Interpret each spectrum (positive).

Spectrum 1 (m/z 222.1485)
very strong, > 70 %: m/z 222.1487 [C13H20NO2+ (precursor)]; 136.1121 [C9H14N+ (C4H6O2 lost)]
strong, 30–70 %: m/z 87.0446 [C4H7O2+]
weak, ≤ 10 %: m/z 137.1155; 165.0909 [C10H13O2+ (C3H7N lost)]; 205.1221 [C13H17O2+ (NH3 lost)]; 163.1115 [C11H15O+ (C2H5NO lost)]; 99.0445 [C5H7O2+]; 123.0806; 95.0496 [C6H7O+]; 109.0651 [C7H9O+]; 187.1328; 81.0704; 145.1011; 107.0858; 135.0805; 205.0845; 137.0596; 151.1116; 137.0968; 147.0803; 88.0479; 121.0650; 163.0753; 121.1013; 169.1223; 177.0907; 119.0858
What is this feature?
Ion formula C13H20NO2+; adduct and structure open. It comes off at 109 s.

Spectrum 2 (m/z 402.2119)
very strong, > 70 %: m/z 202.1073 [C9H16NO4+]
strong, 30–70 %: m/z 402.2123 [C19H32NO8+ (precursor)]
medium, 10–30 %: m/z 123.1170 [C9H15+]; 145.0494 [C6H9O4+]; 203.1108
weak, ≤ 10 %: m/z 139.0388 [C7H7O3+]; 81.0704 [C6H9+]; 156.1383 [C9H18NO+]; 184.0730; 162.0760 [C6H12NO4+]; 102.0917 [C5H12NO+]; 228.1225 [C11H18NO4+]; 185.0792; 84.0812; 86.0970; 252.0860; 124.1200; 123.0442; 259.0652; 207.0649; 99.0445; 268.0703
Identity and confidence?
C19H32NO8+; most likely C19H31NO8 as [M+H]+. No structure assigned. Likely class: Carboxylic acids and derivatives. It comes off at 109 s.
Chance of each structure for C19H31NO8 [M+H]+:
- CC1(C)CC(OC(=O)CCC(=O)O)CC(C)(C)N1CCOC(=O)CCC(=O)O (in silico) (22%)
- none of these (78%)

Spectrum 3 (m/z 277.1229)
very strong, > 70 %: m/z 135.0440 [C8H7O2+]; 142.0777 [C11H10+•]
strong, 30–70 %: m/z 277.1237 [C19H17O2+ (precursor)]
medium, 10–30 %: m/z 107.0494 [C7H7O+]; 129.0700 [C10H9+]; 143.0849 [C11H11+]; 157.0648 [C11H9O+]; 141.0697 [C11H9+]
weak, ≤ 10 %: m/z 136.0472; 243.1222; 225.1118; 139.0752 [C8H11O2+]; 99.0445 [C5H7O2+]; 109.0651 [C7H9O+]; 158.0726; 95.0496 [C6H7O+]; 225.1473; 155.0702; 123.0805; 101.0601 [C5H9O2+]; 149.0232; 165.0909; 207.1374; 121.0649 [C8H9O+]; 207.1013; 127.0756 [C7H11O2+]; 97.0653 [C6H9O+]; 95.0858 [C7H11+]
Which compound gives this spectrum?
Ion formula C19H17O2+; adduct and structure open. It comes off at 101 s.

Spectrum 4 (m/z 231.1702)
very strong, > 70 %: m/z 132.1021 [C6H14NO2+ (C5H9NO lost)]; 231.1703 [C11H23N2O3+ (precursor)]; 95.0497 [C6H7O+]; 99.0444 [C5H7O2+]; 197.0809
strong, 30–70 %: m/z 86.0970 [C5H12N+]; 97.0653 [C6H9O+]; 93.0703 [C7H9+]; 109.0653 [C7H9O+]; 111.0806 [C7H11O+]; 179.0702; 155.0704; 215.0910; 195.1024; 81.0706 [C6H9+]; 95.0861 [C7H11+]; 113.0600 [C6H9O2+]; 151.0756; 107.0858 [C8H11+]; 123.0805; 139.0752 [C8H11O2+ (C3H12N2O lost)]; 127.0754 [C7H11O2+]; 137.0598; 85.0653 [C5H9O+]; 125.0600 [C7H9O2+]; 185.1648 [C10H21N2O+ (CH2O2 lost)]
medium, 10–30 %: m/z 153.0928; 167.0724
Which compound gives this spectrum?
C11H23N2O3+; most likely C11H22N2O3 as [M+H]+. No structure assigned. Likely class: Carboxylic acids and derivatives. It comes off at 74 s.

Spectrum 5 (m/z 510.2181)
very strong, > 70 %: m/z 181.0858 [C10H13O3+]; 199.0964 [C10H15O4+]
medium, 10–30 %: m/z 182.0894; 200.1000; 85.0290 [C4H5O2+]
weak, ≤ 10 %: m/z 97.0289 [C5H5O2+]; 133.0495 [C5H9O4+]; 115.0392 [C5H7O3+]; 145.0495 [C6H9O4+]; 127.0390 [C6H7O3+]; 121.0648 [C8H9O+]; 209.0802; 223.0956; 447.3444; 277.1067; 267.1210; 167.0706; 93.0703; 166.0625
Best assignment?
C21H36NO13+; most likely C21H32O13 as [M+NH4]+. No structure assigned. It comes off at 87 s.

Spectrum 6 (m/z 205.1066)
very strong, > 70 %: m/z 123.0806
strong, 30–70 %: m/z 151.0753 [C9H11O2+ (3 H2O lost)]; 169.0858 [C9H13O3+ (2 H2O lost)]
medium, 10–30 %: m/z 187.0964 [C9H15O4+ (H2O lost)]; 95.0860 [C7H11+]; 141.0909 [C8H13O2+ (CH2O2 + H2O lost)]; 149.0960; 81.0704 [C6H9+]; 124.0839
weak, ≤ 10 %: m/z 105.0702 [C8H9+]; 152.0786; 79.0548 [C6H7+]; 170.0892; 188.0994; 109.0651 [C7H9O+ (C2H8O4 lost)]; 97.0652; 133.0648 [C9H9O+ (H8O4 lost)]; 107.0858; 147.0805; 99.0445 [C5H7O2+]; 93.0703 [C7H9+]; 161.0960; 119.0856; 125.0600; 147.1169
Which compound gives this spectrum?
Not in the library, but it fragments like Hydroxysebacic acid (O=C(O)CCCCCCC(O)CC(=O)O) offset by -14.0157 = -CH2. 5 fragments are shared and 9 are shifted. Likely C9H16O5, observed as [M+H]+. The formula is firmer than the structure. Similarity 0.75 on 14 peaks. It comes off at 96 s.

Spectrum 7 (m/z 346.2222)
very strong, > 70 %: m/z 102.0917 [C5H12NO+]
strong, 30–70 %: m/z 346.2220 [C17H32NO6+ (precursor)]
medium, 10–30 %: m/z 123.1170 [C9H15+]
weak, ≤ 10 %: m/z 151.0753 [C9H11O2+]; 103.0951; 194.0446; 81.0705 [C6H9+]; 128.1071 [C7H14NO+]; 145.0495 [C6H9O4+]; 84.0815 [C5H10N+]; 184.1695
What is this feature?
C17H32NO6+; most likely C17H31NO6 as [M+H]+. No structure assigned. It comes off at 74 s.
Chance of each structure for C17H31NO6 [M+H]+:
- CC1(C)CC(OC(=O)CCC(=O)OCCO)CC(C)(C)N1CCO (in silico) (16%)
- CC1(C)CC(OCCOC(=O)CCC(=O)O)CC(C)(C)N1CCO (in silico) (5%)
- none of these (79%)

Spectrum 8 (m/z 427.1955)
very strong, > 70 %: m/z 265.1433 [C15H21O4+]
strong, 30–70 %: m/z 247.1329 [C15H19O3+]; 203.1067 [C13H15O2+]
medium, 10–30 %: m/z 184.0734 [C9H12O4+•]; 223.0940; 227.0892; 104.1074; 175.0756 [C11H11O2+]; 85.0290 [C4H5O2+]; 427.1955 [C21H31O9+ (precursor)]; 266.1466; 135.0804; 229.1220 [C15H17O2+]; 187.1118 [C13H15O+]; 201.1278 [C14H17O+]; 175.1142; 161.0960 [C11H13O+]; 325.0683; 119.0858 [C9H11+]; 165.0914 [C10H13O2+]; 217.1217 [C14H17O2+]; 159.1190; 159.0808 [C11H11O+]; 211.1122 [C15H15O+]; 95.0496 [C6H7O+]; 109.0654 [C7H9O+]; 139.0394 [C7H7O3+]
weak, ≤ 10 %: m/z 147.0822
Identity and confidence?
C21H31O9+; most likely C21H30O9 as [M+H]+. No structure assigned. It comes off at 97 s.

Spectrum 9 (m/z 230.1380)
very strong, > 70 %: m/z 195.1015 [C11H15O3+ (H2O + NH3 lost)]; 135.0804
strong, 30–70 %: m/z 95.0859 [C7H11+]; 153.0909; 213.1118 [C11H17O4+ (NH3 lost)]; 95.0496 [C6H7O+]; 85.0653 [C5H9O+]; 177.0910 [C11H13O2+ (2 H2O + NH3 lost)]
medium, 10–30 %: m/z 129.0546 [C6H9O3+]; 111.0443 [C6H7O2+]; 93.0703 [C7H9+]; 171.0651 [C8H11O4+ (C3H9N lost)]; 149.0960; 167.1066 [C10H15O2+ (CH5NO2 lost)]; 109.0651 [C7H9O+]; 172.1329 [C9H18NO2+ (C2H2O2 lost)]; 107.0858 [C8H11+]; 111.0807 [C7H11O+]; 99.0444 [C5H7O2+]; 125.0598 [C7H9O2+]; 101.0238 [C4H5O3+]; 196.1048; 155.0703 [C8H11O3+ (C3H9NO lost)]; 153.0547 [C8H9O3+ (C3H11NO lost)]; 136.0837; 81.0704 [C6H9+]; 97.0651 [C6H9O+]; 83.0497 [C5H7O+]
Identity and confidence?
Ion formula C11H20NO4+; adduct and structure open. It comes off at 105 s.

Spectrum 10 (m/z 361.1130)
very strong, > 70 %: m/z 181.0494 [C9H9O4+]
strong, 30–70 %: m/z 167.0701 [C9H11O3+]
medium, 10–30 %: m/z 182.0527; 165.0909 [C10H13O2+]
weak, ≤ 10 %: m/z 123.0441 [C7H7O2+]; 199.0598 [C9H11O5+]; 155.0702 [C8H11O3+]; 140.0467; 193.0496 [C10H9O4+]; 313.1066; 325.0912; 191.0702; 85.0288; 137.0598; 177.0544; 95.0496
What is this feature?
C15H21O10+; most likely C15H20O10 as [M+H]+. No structure assigned. It comes off at 110 s.
Chance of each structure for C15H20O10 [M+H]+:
- COc1cc(C(=O)OCC2OC(O)C(O)C(O)C2O)cc(OC)c1O (32%)
- COc1cc(C(=O)C2(O)OC(CO)C(O)C(O)C2O)cc(OC)c1O (5%)
- COc1cc(C(=O)OCC(O)C(O)C(O)C(O)C=O)cc(OC)c1O (in silico) (3%)
- none of these (60%)

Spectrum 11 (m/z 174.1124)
very strong, > 70 %: m/z 97.0652 [C6H9O+ (C2H7NO2 lost)]
medium, 10–30 %: m/z 139.0753 [C8H11O2+ (H2O + NH3 lost)]; 111.0807 [C7H11O+ (CH5NO2 lost)]; 157.0860 [C8H13O3+ (NH3 lost)]
weak, ≤ 10 %: m/z 95.0859 [C7H11+ (CH5NO3 lost)]; 98.0685; 141.0910; 99.0445 [C5H7O2+ (C3H9NO lost)]; 155.1065; 125.0026; 130.1228; 93.0704 [C7H9+ (CH7NO3 lost)]; 81.0704 [C6H9+ (C2H7NO3 lost)]; 123.0804; 128.1434; 115.0756 [C6H11O2+ (C2H5NO lost)]; 127.0757 [C7H11O2+ (CH5NO lost)]; 109.0652; 130.0481; 95.0495; 85.0653; 156.1402; 131.0361; 140.0801; 109.1026; 156.1120; 79.0555; 100.1136
What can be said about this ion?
C8H16NO3+; most likely C8H12O3 as [M+NH4]+. No structure assigned. It comes off at 80 s.

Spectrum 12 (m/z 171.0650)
very strong, > 70 %: m/z 109.0651 [C7H9O+ (CH2O3 lost)]; 89.0714; 111.0444 [C6H7O2+ (C2H4O2 lost)]; 153.0546 [C8H9O3+ (H2O lost)]; 107.0495 [C7H7O+ (CH2O2 + H2O lost)]
strong, 30–70 %: m/z 171.0650 [C8H11O4+ (precursor)]; 81.0705 [C6H9+ (C2H2O4 lost)]; 125.0598 [C7H9O2+ (CH2O2 lost)]; 79.0548 [C6H7+ (C2H4O4 lost)]; 111.0807; 148.9771; 97.0652 [C6H9O+ (C2H2O3 lost)]; 153.0908; 93.0703 [C7H9+ (CH2O4 lost)]; 87.0558; 107.0858; 135.0441 [C8H7O2+ (2 H2O lost)]; 95.0496 [C6H7O+ (C2H4O3 lost)]; 83.0861 [C6H11+ (C2O4 lost)]; 115.0504
medium, 10–30 %: m/z 139.0392 [C7H7O3+ (CH4O lost)]; 135.0805; 125.0962; 137.0598; 113.0611; 99.0445 [C5H7O2+ (C3H4O2 lost)]; 95.0860; 83.0498 [C5H7O+ (C3H4O3 lost)]
What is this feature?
C8H11O4+; most likely C8H10O4 as [M+H]+. No structure assigned. It comes off at 70 s.
Chance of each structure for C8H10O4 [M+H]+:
- 3,4-dihydroxyphenylglycol, OCC(O)c1ccc(O)c(O)c1 (17%)
- none of these (83%)

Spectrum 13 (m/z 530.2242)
very strong, > 70 %: m/z 167.0702 [C9H11O3+]; 137.0597 [C8H9O2+]
medium, 10–30 %: m/z 168.0737; 140.0681; 138.0631
weak, ≤ 10 %: m/z 315.1220; 303.1229 [C17H19O5+]; 333.1331 [C18H21O6+]; 283.0961 [C17H15O4+]; 316.1312; 447.3517; 271.1000
Best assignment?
C24H36NO12+; most likely C24H32O12 as [M+NH4]+. No structure assigned. It comes off at 72 s.

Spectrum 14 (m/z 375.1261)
very strong, > 70 %: m/z 375.1258 [C14H24NaO10+ (precursor)]
medium, 10–30 %: m/z 313.1255 [C13H22NaO7+ (CH2O3 lost)]
weak, ≤ 10 %: m/z 137.0597 [C8H9O2+]; 329.1017; 231.0841 [C8H16NaO6+]; 315.1088 [C14H19O8+ (H5NaO2 lost)]; 299.0960 [C10H19O10+ (C4H5Na lost)]; 311.0965 [C11H19O10+ (C3H5Na lost)]; 217.0841; 330.1104; 314.1328; 199.0955 [C10H15O4+]; 245.0793; 203.0728; 357.1182; 86.0975; 203.1287 [C10H19O4+]; 185.0444 [C8H9O5+]; 207.0680; 161.0614; 97.0657 [C6H9O+]; 215.0619; 247.1098; 141.0919 [C8H13O2+]; 138.0649; 283.0995; 140.0699
What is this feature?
C14H24NaO10+; most likely C14H24O10 as [M+Na]+. No structure assigned. It comes off at 73 s.

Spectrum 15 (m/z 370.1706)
very strong, > 70 %: m/z 127.0391 [C6H7O3+]; 103.0394 [C4H7O3+]
strong, 30–70 %: m/z 145.0495 [C6H9O4+]; 85.0290 [C4H5O2+]; 163.0600 [C6H11O5+]
medium, 10–30 %: m/z 97.0289 [C5H5O2+]; 99.0445 [C5H7O2+]; 109.0287 [C6H5O2+]
weak, ≤ 10 %: m/z 271.0815 [C12H15O7+ (C2H13NO3 lost)]; 307.1022 [C12H19O9+ (C2H9NO lost)]; 128.0425; 173.0923; 146.0529; 289.0906 [C12H17O8+ (C2H11NO2 lost)]; 187.0603 [C8H11O5+]; 238.0942; 104.0429; 335.1347; 205.0736; 164.0651; 213.0212; 231.0346; 213.1125; 181.0859; 81.0348; 86.0330
Annotation?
C14H28NO10+; most likely C14H24O10 as [M+NH4]+. No structure assigned. Likely class: Saccharolipids. It comes off at 74 s.
Chance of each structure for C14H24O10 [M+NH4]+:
- CCOC1OC(COC(=O)CC(C)(O)CC(=O)O)C(O)C(O)C1O (23%)
- CCOC1OC(CO)C(OC(=O)CC(C)(O)CC(=O)O)C(O)C1O (7%)
- none of these (70%)

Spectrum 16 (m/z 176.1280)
very strong, > 70 %: m/z 141.0910 [C8H13O2+ (H2O + NH3 lost)]
medium, 10–30 %: m/z 123.0806; 97.0652 [C6H9O+ (C2H9NO2 lost)]; 95.0860 [C7H11+ (CH7NO3 lost)]; 142.0943; 81.0704 [C6H9+ (C2H9NO3 lost)]
weak, ≤ 10 %: m/z 85.0289 [C4H5O2+ (C4H13NO lost)]; 149.0960; 119.0493; 159.1014; 99.0809; 159.0769; 124.0841; 131.0856
Which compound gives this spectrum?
C8H18NO3+; most likely C8H14O3 as [M+NH4]+. No structure assigned. It comes off at 88 s.

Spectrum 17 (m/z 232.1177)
very strong, > 70 %: m/z 113.0600 [C6H9O2+]; 95.0496 [C6H7O+]
strong, 30–70 %: m/z 155.0702 [C8H11O3+ (C2H7NO2 lost)]; 111.0807 [C7H11O+]; 197.0807 [C10H13O4+ (H2O + NH3 lost)]; 215.0910 [C10H15O5+ (NH3 lost)]; 109.0651 [C7H9O+]; 99.0445 [C5H7O2+]; 151.0755 [C9H11O2+ (CH7NO3 lost)]
medium, 10–30 %: m/z 179.1066; 97.0653 [C6H9O+]; 127.0754 [C7H11O2+]; 81.0705 [C6H9+]; 117.0548 [C5H9O3+]; 137.0599 [C8H9O2+ (C2H9NO3 lost)]; 179.0704 [C10H11O3+ (2 H2O + NH3 lost)]; 172.1354; 169.0861 [C9H13O3+ (CH5NO2 lost)]; 153.0910; 181.0862; 123.0808; 125.0598 [C7H9O2+]; 141.0546 [C7H9O3+ (C3H9NO2 lost)]; 99.0809 [C6H11O+]; 83.0497 [C5H7O+]; 199.0963; 101.0601 [C5H9O2+]; 85.0289 [C4H5O2+]
What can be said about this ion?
C10H18NO5+; most likely C10H14O5 as [M+NH4]+. No structure assigned. It comes off at 82 s.

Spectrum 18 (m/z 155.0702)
very strong, > 70 %: m/z 95.0496 [C6H7O+ (C2H4O2 lost)]
strong, 30–70 %: m/z 111.0443 [C6H7O2+ (C2H4O lost)]; 81.0704 [C6H9+ (C2H2O3 lost)]; 97.0652 [C6H9O+ (C2H2O2 lost)]; 155.0702 [C8H11O3+ (precursor)]; 109.0651 [C7H9O+ (CH2O2 lost)]
medium, 10–30 %: m/z 99.0444 [C5H7O2+ (C3H4O lost)]; 113.9639; 137.0597 [C8H9O2+ (H2O lost)]; 95.0860; 111.0807 [C7H11O+ (CO2 lost)]; 93.0703 [C7H9+ (CH2O3 lost)]; 83.0497 [C5H7O+ (C3H4O2 lost)]; 123.0443 [C7H7O2+ (CH4O lost)]; 127.0755 [C7H11O2+ (CO lost)]; 139.0752; 85.0289 [C4H5O2+ (C4H6O lost)]; 131.9743; 109.1015; 79.0548 [C6H7+ (C2H4O3 lost)]
weak, ≤ 10 %: m/z 129.0546 [C6H9O3+ (C2H2 lost)]; 85.0653 [C5H9O+ (C3H2O2 lost)]; 137.0961; 96.0529; 128.1434; 91.0547 [C7H7+ (CH2O2 + H2O lost)]; 113.0600 [C6H9O2+ (C2H2O lost)]; 119.0493 [C8H7O+ (2 H2O lost)]
What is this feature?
Ion formula C8H11O3+; adduct and structure open. May be an in-source fragment of scan 17. It comes off at 86 s.

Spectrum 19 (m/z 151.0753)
very strong, > 70 %: m/z 123.0806
strong, 30–70 %: m/z 95.0496 [C6H7O+ (C3H4O lost)]
medium, 10–30 %: m/z 105.0702 [C8H9+ (CH2O2 lost)]; 95.0859 [C7H11+ (C2O2 lost)]; 151.0753 [C9H11O2+ (precursor)]; 124.0838
weak, ≤ 10 %: m/z 93.0703 [C7H9+ (C2H2O2 lost)]; 109.0650 [C7H9O+ (C2H2O lost)]; 107.0858 [C8H11+ (CO2 lost)]; 79.0548 [C6H7+ (C3H4O2 lost)]; 111.0807; 81.0704 [C6H9+ (C3H2O2 lost)]; 135.0803; 133.0647; 109.0528; 91.0547; 123.9644; 111.0443
Annotation?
Ion formula C9H11O2+; adduct and structure open. It comes off at 95 s.

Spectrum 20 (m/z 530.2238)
very strong, > 70 %: m/z 167.0702 [C9H11O3+]; 137.0597 [C8H9O2+]
medium, 10–30 %: m/z 168.0736
weak, ≤ 10 %: m/z 139.0389 [C7H7O3+]; 138.0630; 315.1219; 123.0442 [C7H7O2+]; 291.0867 [C15H15O6+]; 303.1213 [C17H19O5+]; 283.0963; 185.0811; 165.0548; 317.0836; 271.0952; 241.1402; 447.3463; 259.0482
Annotation?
C24H36NO12+; most likely C24H32O12 as [M+NH4]+. No structure assigned. It comes off at 106 s.

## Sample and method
Source given for the study: drinking fountain
Instrument: Q Exactive
Preparation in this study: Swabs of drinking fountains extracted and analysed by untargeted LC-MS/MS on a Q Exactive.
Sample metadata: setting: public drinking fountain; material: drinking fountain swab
Title: Wide MS Course Human Habitat Group 5
MassIVE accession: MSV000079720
